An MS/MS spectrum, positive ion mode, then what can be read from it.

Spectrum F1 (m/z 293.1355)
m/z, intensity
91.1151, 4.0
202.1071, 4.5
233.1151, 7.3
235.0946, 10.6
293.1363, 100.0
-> The ion is C14H22NaO5+. (p = 0.92).
Assigned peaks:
- m/z 233.1151 C12H18NaO3+ loss of C2H4O2
- m/z 235.0946 C11H16NaO4+ loss of C3H6O
- m/z 293.1363 precursor

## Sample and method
Mass spectrometer: Q Exactive
Preparation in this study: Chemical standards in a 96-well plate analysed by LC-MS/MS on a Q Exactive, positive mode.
Run type: standard
Material: chemical standard
Method: positive mode, Q Exactive
Study: MSMS-Chooser - GNPS00004
Accession: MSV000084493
